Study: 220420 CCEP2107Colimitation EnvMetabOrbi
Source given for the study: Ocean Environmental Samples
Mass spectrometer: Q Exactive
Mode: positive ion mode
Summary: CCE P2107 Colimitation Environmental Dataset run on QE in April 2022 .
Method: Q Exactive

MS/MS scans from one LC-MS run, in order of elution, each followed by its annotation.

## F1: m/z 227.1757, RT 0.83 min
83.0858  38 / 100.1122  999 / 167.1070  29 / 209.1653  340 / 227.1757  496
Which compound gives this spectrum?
Ion formula C12H23N2O2+; adduct and structure open.
Annotated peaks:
  100.1122 C6H14N+
  209.1653 C12H21N2O+ (H2O lost)
  227.1757 precursor

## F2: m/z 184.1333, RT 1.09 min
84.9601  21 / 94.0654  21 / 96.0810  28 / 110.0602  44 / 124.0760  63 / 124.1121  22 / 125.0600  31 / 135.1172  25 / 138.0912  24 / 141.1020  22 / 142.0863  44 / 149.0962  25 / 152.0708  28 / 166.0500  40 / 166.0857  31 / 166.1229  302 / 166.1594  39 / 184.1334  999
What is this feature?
C10H18NO2+; most likely C10H17NO2 as [M+H]+. No structure assigned.
Annotated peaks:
  94.0654 C6H8N+ (C4H10O2 lost)
  96.0810 C6H10N+ (C4H8O2 lost)
  110.0602 C6H8NO+ (C4H10O lost)
  124.0760 C7H10NO+ (C3H8O lost)
  124.1121 C8H14N+ (C2H4O2 lost)
  125.0600 C7H9O2+ (C3H9N lost)
  138.0912 C8H12NO+ (C2H6O lost)
  142.0863 C7H12NO2+ (C3H6 lost)
  149.0962 C10H13O+ (H2O + NH3 lost)
  166.1229 C10H16NO+ (H2O lost)
  184.1334 precursor

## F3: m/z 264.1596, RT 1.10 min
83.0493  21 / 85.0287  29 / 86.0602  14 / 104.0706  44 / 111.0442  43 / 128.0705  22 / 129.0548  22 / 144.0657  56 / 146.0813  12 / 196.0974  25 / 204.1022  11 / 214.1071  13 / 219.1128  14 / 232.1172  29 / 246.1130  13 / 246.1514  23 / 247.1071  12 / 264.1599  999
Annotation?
Ion formula C15H22NO3+; adduct and structure open.
Annotated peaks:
  83.0493 C5H7O+
  85.0287 C4H5O2+
  86.0602 C4H8NO+
  104.0706 C4H10NO2+
  111.0442 C6H7O2+
  128.0705 C6H10NO2+
  129.0548 C6H9O3+
  144.0657 C6H10NO3+
  146.0813 C6H12NO3+
  196.0974 C10H14NO3+ (C5H8 lost)
  204.1022 C12H14NO2+ (C3H8O lost)
  264.1599 precursor

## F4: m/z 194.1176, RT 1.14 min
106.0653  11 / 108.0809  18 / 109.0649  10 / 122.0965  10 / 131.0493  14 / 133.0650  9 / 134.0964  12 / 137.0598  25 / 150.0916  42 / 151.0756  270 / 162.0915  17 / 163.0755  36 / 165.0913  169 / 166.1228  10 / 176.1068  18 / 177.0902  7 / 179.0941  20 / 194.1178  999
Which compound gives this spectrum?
Ion formula C11H16NO2+; adduct and structure open. Class: Tetrahydroisoquinolines.
Annotated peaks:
  106.0653 C7H8N+ (C4H8O2 lost)
  108.0809 C7H10N+ (C4H6O2 lost)
  131.0493 C9H7O+ (C2H9NO lost)
  134.0964 C9H12N+ (C2H4O2 lost)
  137.0598 C8H9O2+ (C3H7N lost)
  150.0916 C9H12NO+ (C2H4O lost)
  151.0756 C9H11O2+ (C2H5N lost)
  162.0915 C10H12NO+ (CH4O lost)
  163.0755 C10H11O2+ (CH5N lost)
  165.0913 C10H13O2+ (CH3N lost)
  176.1068 C11H14NO+ (H2O lost)
  194.1178 precursor

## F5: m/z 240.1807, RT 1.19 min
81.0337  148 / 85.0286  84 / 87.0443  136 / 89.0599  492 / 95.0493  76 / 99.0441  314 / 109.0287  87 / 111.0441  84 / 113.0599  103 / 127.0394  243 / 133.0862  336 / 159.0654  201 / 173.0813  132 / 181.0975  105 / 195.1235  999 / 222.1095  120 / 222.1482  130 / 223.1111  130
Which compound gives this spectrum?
C10H26NO5+; most likely C10H22O5 as [M+NH4]+. No structure assigned.
Annotated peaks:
  81.0337 C5H5O+
  85.0286 C4H5O2+
  87.0443 C4H7O2+
  89.0599 C4H9O2+
  95.0493 C6H7O+
  99.0441 C5H7O2+
  111.0441 C6H7O2+
  113.0599 C6H9O2+
  195.1235 C8H19O5+ (C2H7N lost)

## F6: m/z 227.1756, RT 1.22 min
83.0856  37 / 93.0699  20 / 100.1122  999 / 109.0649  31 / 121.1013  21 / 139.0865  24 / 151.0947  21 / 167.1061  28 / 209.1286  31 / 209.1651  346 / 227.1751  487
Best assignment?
Ion formula C12H23N2O2+; adduct and structure open.
Annotated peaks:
  100.1122 C6H14N+
  209.1651 C12H21N2O+ (H2O lost)
  227.1751 precursor

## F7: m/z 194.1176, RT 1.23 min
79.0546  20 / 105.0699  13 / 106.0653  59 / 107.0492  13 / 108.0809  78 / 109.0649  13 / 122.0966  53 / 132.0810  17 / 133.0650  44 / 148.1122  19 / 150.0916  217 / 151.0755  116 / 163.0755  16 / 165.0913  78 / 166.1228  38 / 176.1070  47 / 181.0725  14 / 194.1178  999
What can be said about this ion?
Ion formula C11H16NO2+; adduct and structure open.
Annotated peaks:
  79.0546 C6H7+
  105.0699 C8H9+ (C3H7NO2 lost)
  106.0653 C7H8N+ (C4H8O2 lost)
  107.0492 C7H7O+ (C4H9NO lost)
  108.0809 C7H10N+ (C4H6O2 lost)
  109.0649 C7H9O+ (C4H7NO lost)
  122.0966 C8H12N+ (C3H4O2 lost)
  132.0810 C9H10N+ (C2H6O2 lost)
  133.0650 C9H9O+ (C2H7NO lost)
  148.1122 C10H14N+ (CH2O2 lost)
  150.0916 C9H12NO+ (C2H4O lost)
  151.0755 C9H11O2+ (C2H5N lost)
  163.0755 C10H11O2+ (CH5N lost)
  165.0913 C10H13O2+ (CH3N lost)
  166.1228 C10H16NO+ (CO lost)
  176.1070 C11H14NO+ (H2O lost)
  194.1178 precursor

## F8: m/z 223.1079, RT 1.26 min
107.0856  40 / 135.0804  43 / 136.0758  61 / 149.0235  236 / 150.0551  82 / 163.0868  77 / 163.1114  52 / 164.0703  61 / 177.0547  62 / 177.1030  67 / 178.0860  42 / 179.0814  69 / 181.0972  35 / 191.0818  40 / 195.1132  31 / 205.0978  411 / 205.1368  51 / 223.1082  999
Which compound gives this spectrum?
Ion formula C11H15N2O3+; adduct and structure open.
Annotated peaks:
  107.0856 C8H11+
  135.0804 C9H11O+ (C2H4N2O2 lost)
  136.0758 C8H10NO+ (C3H5NO2 lost)
  149.0235 C8H5O3+ (C3H10N2 lost)
  150.0551 C8H8NO2+ (C3H7NO lost)
  163.0868 C9H11N2O+ (C2H4O2 lost)
  164.0703 C9H10NO2+ (C2H5NO lost)
  177.0547 C10H9O3+ (CH6N2 lost)
  177.1030 C10H13N2O+ (CH2O2 lost)
  178.0860 C10H12NO2+ (CH3NO lost)
  179.0814 C9H11N2O2+ (C2H4O lost)
  181.0972 C9H13N2O2+ (C2H2O lost)
  191.0818 C10H11N2O2+ (CH4O lost)
  195.1132 C10H15N2O2+ (CO lost)
  205.0978 C11H13N2O2+ (H2O lost)
  223.1082 precursor

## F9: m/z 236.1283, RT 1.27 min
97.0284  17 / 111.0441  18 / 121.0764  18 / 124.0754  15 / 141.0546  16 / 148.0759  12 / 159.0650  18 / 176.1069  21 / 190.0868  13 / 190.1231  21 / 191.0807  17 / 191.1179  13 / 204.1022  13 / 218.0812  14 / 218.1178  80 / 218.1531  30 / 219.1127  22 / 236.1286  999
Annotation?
Ion formula C13H18NO3+; adduct and structure open.
Annotated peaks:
  97.0284 C5H5O2+
  111.0441 C6H7O2+
  124.0754 C7H10NO+
  141.0546 C7H9O3+ (C6H9N lost)
  148.0759 C9H10NO+ (C4H8O2 lost)
  176.1069 C11H14NO+ (C2H4O2 lost)
  190.0868 C11H12NO2+ (C2H6O lost)
  190.1231 C12H16NO+ (CH2O2 lost)
  204.1022 C12H14NO2+ (CH4O lost)
  218.1178 C13H16NO2+ (H2O lost)
  236.1286 precursor

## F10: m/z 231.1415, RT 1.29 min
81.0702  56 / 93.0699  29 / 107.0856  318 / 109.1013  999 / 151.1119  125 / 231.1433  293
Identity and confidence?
The ion is best explained as C12H23O2S+.
Annotated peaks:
  81.0702 C6H9+
  107.0856 C8H11+
  109.1013 C8H13+
  151.1119 C10H15O+ (C2H8OS lost)
  231.1433 precursor

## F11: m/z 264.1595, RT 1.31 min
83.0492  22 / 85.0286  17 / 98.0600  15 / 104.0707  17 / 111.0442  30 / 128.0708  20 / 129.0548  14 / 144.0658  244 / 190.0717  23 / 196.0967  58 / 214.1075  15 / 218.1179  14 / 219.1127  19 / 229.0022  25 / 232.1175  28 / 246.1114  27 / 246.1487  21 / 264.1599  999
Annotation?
Ion formula C15H22NO3+; adduct and structure open.
Annotated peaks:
  83.0492 C5H7O+
  85.0286 C4H5O2+
  98.0600 C5H8NO+
  104.0707 C4H10NO2+
  111.0442 C6H7O2+
  128.0708 C6H10NO2+
  129.0548 C6H9O3+
  144.0658 C6H10NO3+
  196.0967 C10H14NO3+ (C5H8 lost)
  218.1179 C13H16NO2+ (C2H6O lost)
  246.1487 C15H20NO2+ (H2O lost)
  264.1599 precursor

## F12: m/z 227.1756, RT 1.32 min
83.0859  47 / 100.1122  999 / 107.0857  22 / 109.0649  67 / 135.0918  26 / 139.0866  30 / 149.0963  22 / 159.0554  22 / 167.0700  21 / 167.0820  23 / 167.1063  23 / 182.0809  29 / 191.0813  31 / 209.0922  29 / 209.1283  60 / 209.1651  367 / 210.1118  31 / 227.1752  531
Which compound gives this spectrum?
Ion formula C12H23N2O2+; adduct and structure open.
Annotated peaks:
  83.0859 C6H11+
  100.1122 C6H14N+
  109.0649 C7H9O+
  209.1651 C12H21N2O+ (H2O lost)
  227.1752 precursor

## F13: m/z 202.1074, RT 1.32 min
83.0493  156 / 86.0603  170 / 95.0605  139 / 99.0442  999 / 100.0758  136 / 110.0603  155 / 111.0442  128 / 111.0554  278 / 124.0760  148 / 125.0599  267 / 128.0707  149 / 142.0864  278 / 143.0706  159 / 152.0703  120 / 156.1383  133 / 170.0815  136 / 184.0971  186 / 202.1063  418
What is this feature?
Ion formula C9H16NO4+; adduct and structure open.
Annotated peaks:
  83.0493 C5H7O+
  86.0603 C4H8NO+
  99.0442 C5H7O2+
  100.0758 C5H10NO+
  110.0603 C6H8NO+ (C3H8O3 lost)
  111.0442 C6H7O2+ (C3H9NO2 lost)
  124.0760 C7H10NO+ (C2H6O3 lost)
  125.0599 C7H9O2+ (C2H7NO2 lost)
  128.0707 C6H10NO2+ (C3H6O2 lost)
  142.0864 C7H12NO2+ (C2H4O2 lost)
  143.0706 C7H11O3+ (C2H5NO lost)
  152.0703 C8H10NO2+ (CH6O2 lost)
  170.0815 C8H12NO3+ (CH4O lost)
  184.0971 C9H14NO3+ (H2O lost)
  202.1063 precursor

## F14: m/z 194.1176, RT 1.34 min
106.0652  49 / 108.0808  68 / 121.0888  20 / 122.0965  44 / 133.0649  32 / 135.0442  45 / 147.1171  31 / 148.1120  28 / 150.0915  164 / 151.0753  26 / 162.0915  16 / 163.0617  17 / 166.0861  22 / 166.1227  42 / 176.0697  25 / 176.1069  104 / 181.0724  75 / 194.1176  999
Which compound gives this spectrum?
Ion formula C11H16NO2+; adduct and structure open.
Annotated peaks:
  106.0652 C7H8N+ (C4H8O2 lost)
  108.0808 C7H10N+ (C4H6O2 lost)
  122.0965 C8H12N+ (C3H4O2 lost)
  133.0649 C9H9O+ (C2H7NO lost)
  135.0442 C8H7O2+ (C3H9N lost)
  148.1120 C10H14N+ (CH2O2 lost)
  150.0915 C9H12NO+ (C2H4O lost)
  151.0753 C9H11O2+ (C2H5N lost)
  162.0915 C10H12NO+ (CH4O lost)
  166.0861 C9H12NO2+ (C2H4 lost)
  166.1227 C10H16NO+ (CO lost)
  176.1069 C11H14NO+ (H2O lost)
  194.1176 precursor

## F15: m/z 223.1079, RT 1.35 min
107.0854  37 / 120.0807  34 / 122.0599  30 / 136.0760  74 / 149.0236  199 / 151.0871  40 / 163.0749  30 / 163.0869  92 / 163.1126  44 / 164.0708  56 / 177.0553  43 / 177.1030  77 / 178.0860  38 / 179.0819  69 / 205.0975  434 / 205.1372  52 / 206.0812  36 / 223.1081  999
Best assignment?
Ion formula C11H15N2O3+; adduct and structure open.
Annotated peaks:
  107.0854 C8H11+
  120.0807 C8H10N+
  122.0599 C7H8NO+
  136.0760 C8H10NO+ (C3H5NO2 lost)
  149.0236 C8H5O3+ (C3H10N2 lost)
  151.0871 C8H11N2O+ (C3H4O2 lost)
  163.0749 C10H11O2+ (CH4N2O lost)
  163.0869 C9H11N2O+ (C2H4O2 lost)
  164.0708 C9H10NO2+ (C2H5NO lost)
  177.0553 C10H9O3+ (CH6N2 lost)
  177.1030 C10H13N2O+ (CH2O2 lost)
  178.0860 C10H12NO2+ (CH3NO lost)
  179.0819 C9H11N2O2+ (C2H4O lost)
  205.0975 C11H13N2O2+ (H2O lost)
  206.0812 C11H12NO3+ (NH3 lost)
  223.1081 precursor

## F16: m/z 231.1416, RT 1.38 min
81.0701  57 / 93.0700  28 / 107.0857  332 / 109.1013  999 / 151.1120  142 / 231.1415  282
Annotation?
Precursor ion composition C12H23O2S+; no structure assigned.
Annotated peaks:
  81.0701 C6H9+
  107.0857 C8H11+
  109.1013 C8H13+
  151.1120 C10H15O+ (C2H8OS lost)
  231.1415 precursor

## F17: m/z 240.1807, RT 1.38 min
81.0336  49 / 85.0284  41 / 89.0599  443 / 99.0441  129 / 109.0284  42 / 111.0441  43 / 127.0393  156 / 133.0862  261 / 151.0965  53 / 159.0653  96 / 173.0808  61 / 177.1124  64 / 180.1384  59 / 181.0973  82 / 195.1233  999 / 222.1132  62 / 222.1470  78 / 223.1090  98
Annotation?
C10H26NO5+; most likely C10H22O5 as [M+NH4]+. No structure assigned.
Annotated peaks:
  81.0336 C5H5O+
  85.0284 C4H5O2+
  89.0599 C4H9O2+
  99.0441 C5H7O2+
  111.0441 C6H7O2+
  151.0965 C6H15O4+ (C4H11NO lost)
  177.1124 C8H17O4+ (C2H9NO lost)
  195.1233 C8H19O5+ (C2H7N lost)

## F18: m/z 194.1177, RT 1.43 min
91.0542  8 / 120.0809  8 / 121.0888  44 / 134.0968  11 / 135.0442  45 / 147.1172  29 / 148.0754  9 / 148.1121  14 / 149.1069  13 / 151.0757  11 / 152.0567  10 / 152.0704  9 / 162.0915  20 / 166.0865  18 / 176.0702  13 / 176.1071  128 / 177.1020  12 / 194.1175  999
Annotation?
Ion formula C11H16NO2+; adduct and structure open.
Annotated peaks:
  91.0542 C7H7+
  120.0809 C8H10N+ (C3H6O2 lost)
  134.0968 C9H12N+ (C2H4O2 lost)
  135.0442 C8H7O2+ (C3H9N lost)
  148.0754 C9H10NO+ (C2H6O lost)
  148.1121 C10H14N+ (CH2O2 lost)
  151.0757 C9H11O2+ (C2H5N lost)
  152.0704 C8H10NO2+ (C3H6 lost)
  162.0915 C10H12NO+ (CH4O lost)
  166.0865 C9H12NO2+ (C2H4 lost)
  176.1071 C11H14NO+ (H2O lost)
  194.1175 precursor

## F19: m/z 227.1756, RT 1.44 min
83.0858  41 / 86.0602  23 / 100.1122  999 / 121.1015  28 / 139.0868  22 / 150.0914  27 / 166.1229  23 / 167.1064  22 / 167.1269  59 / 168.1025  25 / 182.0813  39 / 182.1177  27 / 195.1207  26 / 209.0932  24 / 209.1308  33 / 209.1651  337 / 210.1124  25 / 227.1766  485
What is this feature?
Ion formula C12H23N2O2+; adduct and structure open.
Annotated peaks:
  83.0858 C6H11+
  100.1122 C6H14N+
  209.1651 C12H21N2O+ (H2O lost)
  227.1766 precursor

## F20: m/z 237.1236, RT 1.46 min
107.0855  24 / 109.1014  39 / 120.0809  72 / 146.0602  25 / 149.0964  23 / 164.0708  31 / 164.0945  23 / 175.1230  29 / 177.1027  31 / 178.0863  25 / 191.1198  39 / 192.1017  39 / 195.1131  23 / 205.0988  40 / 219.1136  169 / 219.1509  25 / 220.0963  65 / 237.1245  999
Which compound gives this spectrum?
Ion formula C12H17N2O3+; adduct and structure open.
Annotated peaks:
  107.0855 C8H11+
  109.1014 C8H13+
  120.0809 C8H10N+
  146.0602 C9H8NO+ (C3H9NO2 lost)
  149.0964 C10H13O+ (C2H4N2O2 lost)
  164.0708 C9H10NO2+ (C3H7NO lost)
  164.0945 C9H12N2O+•
  175.1230 C11H15N2+ (CH2O3 lost)
  177.1027 C10H13N2O+ (C2H4O2 lost)
  178.0863 C10H12NO2+ (C2H5NO lost)
  192.1017 C11H14NO2+ (CH3NO lost)
  195.1131 C10H15N2O2+ (C2H2O lost)
  219.1136 C12H15N2O2+ (H2O lost)
  220.0963 C12H14NO3+ (NH3 lost)
  237.1245 precursor

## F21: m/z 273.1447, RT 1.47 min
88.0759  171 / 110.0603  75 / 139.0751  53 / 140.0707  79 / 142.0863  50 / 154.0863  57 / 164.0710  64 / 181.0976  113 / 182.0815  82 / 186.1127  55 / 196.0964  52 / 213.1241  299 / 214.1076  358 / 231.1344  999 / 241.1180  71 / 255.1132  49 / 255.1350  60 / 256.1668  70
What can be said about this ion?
Ion formula C12H21N2O5+; adduct and structure open.
Annotated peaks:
  88.0759 C4H10NO+
  110.0603 C6H8NO+
  139.0751 C8H11O2+
  140.0707 C7H10NO2+
  142.0863 C7H12NO2+
  154.0863 C8H12NO2+
  164.0710 C9H10NO2+
  181.0976 C9H13N2O2+ (C3H8O3 lost)
  182.0815 C9H12NO3+ (C3H9NO2 lost)
  186.1127 C9H16NO3+ (C3H5NO2 lost)
  196.0964 C10H14NO3+ (C2H7NO2 lost)
  213.1241 C10H17N2O3+ (C2H4O2 lost)
  214.1076 C10H16NO4+ (C2H5NO lost)
  231.1344 C10H19N2O4+ (C2H2O lost)
  241.1180 C11H17N2O4+ (CH4O lost)
  255.1350 C12H19N2O4+ (H2O lost)

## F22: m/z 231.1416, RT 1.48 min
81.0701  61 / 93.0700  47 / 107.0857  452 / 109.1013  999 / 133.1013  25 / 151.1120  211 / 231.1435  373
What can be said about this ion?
Precursor ion composition C12H23O2S+; no structure assigned.
Annotated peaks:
  81.0701 C6H9+
  93.0700 C7H9+
  107.0857 C8H11+
  109.1013 C8H13+
  151.1120 C10H15O+ (C2H8OS lost)
  231.1435 precursor

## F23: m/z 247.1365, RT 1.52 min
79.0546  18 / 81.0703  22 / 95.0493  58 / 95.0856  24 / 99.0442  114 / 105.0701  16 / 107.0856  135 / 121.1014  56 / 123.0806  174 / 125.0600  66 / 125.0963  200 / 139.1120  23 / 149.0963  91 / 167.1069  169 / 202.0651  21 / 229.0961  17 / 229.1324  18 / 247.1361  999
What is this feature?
Ion formula C12H23O3S+; adduct and structure open. Another ion of the same compound would help confirm this.
Annotated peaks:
  79.0546 C6H7+
  81.0703 C6H9+
  95.0493 C6H7O+
  95.0856 C7H11+
  99.0442 C5H7O2+
  105.0701 C8H9+
  107.0856 C8H11+
  123.0806 C8H11O+
  125.0600 C7H9O2+
  125.0963 C8H13O+
  139.1120 C9H15O+
  149.0963 C10H13O+ (C2H10O2S lost)
  167.1069 C10H15O2+ (C2H8OS lost)
  247.1361 precursor

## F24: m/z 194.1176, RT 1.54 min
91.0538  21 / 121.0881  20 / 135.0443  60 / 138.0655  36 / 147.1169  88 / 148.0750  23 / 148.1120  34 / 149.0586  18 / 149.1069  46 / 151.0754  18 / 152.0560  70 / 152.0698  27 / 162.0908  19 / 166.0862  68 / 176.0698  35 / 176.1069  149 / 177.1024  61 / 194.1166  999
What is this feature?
Ion formula C11H16NO2+; adduct and structure open.
Annotated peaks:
  91.0538 C7H7+
  135.0443 C8H7O2+ (C3H9N lost)
  148.0750 C9H10NO+ (C2H6O lost)
  148.1120 C10H14N+ (CH2O2 lost)
  151.0754 C9H11O2+ (C2H5N lost)
  152.0698 C8H10NO2+ (C3H6 lost)
  162.0908 C10H12NO+ (CH4O lost)
  166.0862 C9H12NO2+ (C2H4 lost)
  176.1069 C11H14NO+ (H2O lost)
  194.1166 precursor

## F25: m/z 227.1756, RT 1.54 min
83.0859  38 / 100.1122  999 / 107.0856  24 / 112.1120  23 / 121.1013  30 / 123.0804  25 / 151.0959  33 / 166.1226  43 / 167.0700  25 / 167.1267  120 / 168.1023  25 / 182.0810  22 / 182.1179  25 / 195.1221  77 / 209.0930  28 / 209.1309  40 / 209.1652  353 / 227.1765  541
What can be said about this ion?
Ion formula C12H23N2O2+; adduct and structure open.
Annotated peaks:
  100.1122 C6H14N+
  166.1226 C10H16NO+ (C2H7NO lost)
  209.1652 C12H21N2O+ (H2O lost)
  227.1765 precursor

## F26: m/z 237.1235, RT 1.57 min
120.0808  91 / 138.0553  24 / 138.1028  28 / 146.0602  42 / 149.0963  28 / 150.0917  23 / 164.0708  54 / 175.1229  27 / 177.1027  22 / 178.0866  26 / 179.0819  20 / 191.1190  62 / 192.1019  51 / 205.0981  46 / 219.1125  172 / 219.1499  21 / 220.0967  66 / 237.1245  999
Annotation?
C12H17N2O3+; most likely C12H16N2O3 as [M+H]+. No structure assigned.
Annotated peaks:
  120.0808 C8H10N+
  138.0553 C7H8NO2+ (C5H9NO lost)
  146.0602 C9H8NO+ (C3H9NO2 lost)
  149.0963 C10H13O+ (C2H4N2O2 lost)
  150.0917 C9H12NO+ (C3H5NO2 lost)
  164.0708 C9H10NO2+ (C3H7NO lost)
  175.1229 C11H15N2+ (CH2O3 lost)
  177.1027 C10H13N2O+ (C2H4O2 lost)
  178.0866 C10H12NO2+ (C2H5NO lost)
  179.0819 C9H11N2O2+ (C3H6O lost)
  191.1190 C11H15N2O+ (CH2O2 lost)
  192.1019 C11H14NO2+ (CH3NO lost)
  205.0981 C11H13N2O2+ (CH4O lost)
  219.1125 C12H15N2O2+ (H2O lost)
  220.0967 C12H14NO3+ (NH3 lost)
  237.1245 precursor

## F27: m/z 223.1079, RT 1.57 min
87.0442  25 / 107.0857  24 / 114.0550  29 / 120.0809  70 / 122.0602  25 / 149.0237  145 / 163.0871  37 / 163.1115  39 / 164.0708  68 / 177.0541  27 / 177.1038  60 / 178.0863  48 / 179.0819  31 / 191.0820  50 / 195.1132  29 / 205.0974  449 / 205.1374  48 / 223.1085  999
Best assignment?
Ion formula C11H15N2O3+; adduct and structure open.
Annotated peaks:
  87.0442 C4H7O2+
  107.0857 C8H11+
  114.0550 C5H8NO2+
  120.0809 C8H10N+
  122.0602 C7H8NO+
  149.0237 C8H5O3+ (C3H10N2 lost)
  163.0871 C9H11N2O+ (C2H4O2 lost)
  164.0708 C9H10NO2+ (C2H5NO lost)
  177.0541 C10H9O3+ (CH6N2 lost)
  178.0863 C10H12NO2+ (CH3NO lost)
  179.0819 C9H11N2O2+ (C2H4O lost)
  191.0820 C10H11N2O2+ (CH4O lost)
  195.1132 C10H15N2O2+ (CO lost)
  205.0974 C11H13N2O2+ (H2O lost)
  223.1085 precursor

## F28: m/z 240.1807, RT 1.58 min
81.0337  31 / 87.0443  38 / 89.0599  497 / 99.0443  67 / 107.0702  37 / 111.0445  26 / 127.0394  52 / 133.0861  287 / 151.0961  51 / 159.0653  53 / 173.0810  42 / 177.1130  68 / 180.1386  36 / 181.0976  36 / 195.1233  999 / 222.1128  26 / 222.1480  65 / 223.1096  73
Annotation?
C10H26NO5+; most likely C10H22O5 as [M+NH4]+. No structure assigned.
Chance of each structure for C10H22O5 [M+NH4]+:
  3,6,9,12-Tetraoxatetradecan-1-ol, CCOCCOCCOCCOCCO 0.43
  other 0.57
Annotated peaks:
  89.0599 C4H9O2+
  99.0443 C5H7O2+
  151.0961 C6H15O4+ (C4H11NO lost)
  177.1130 C8H17O4+ (C2H9NO lost)
  195.1233 C8H19O5+ (C2H7N lost)

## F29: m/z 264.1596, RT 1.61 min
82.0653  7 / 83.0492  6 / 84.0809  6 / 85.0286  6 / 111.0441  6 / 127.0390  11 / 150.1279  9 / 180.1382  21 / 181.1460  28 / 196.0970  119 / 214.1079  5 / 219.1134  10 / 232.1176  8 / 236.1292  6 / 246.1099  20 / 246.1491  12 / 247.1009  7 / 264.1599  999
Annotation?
Ion formula C15H22NO3+; adduct and structure open.
Annotated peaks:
  82.0653 C5H8N+
  83.0492 C5H7O+
  84.0809 C5H10N+
  85.0286 C4H5O2+
  111.0441 C6H7O2+
  127.0390 C6H7O3+
  150.1279 C10H16N+
  180.1382 C11H18NO+ (C4H4O2 lost)
  196.0970 C10H14NO3+ (C5H8 lost)
  236.1292 C13H18NO3+ (C2H4 lost)
  246.1491 C15H20NO2+ (H2O lost)
  264.1599 precursor
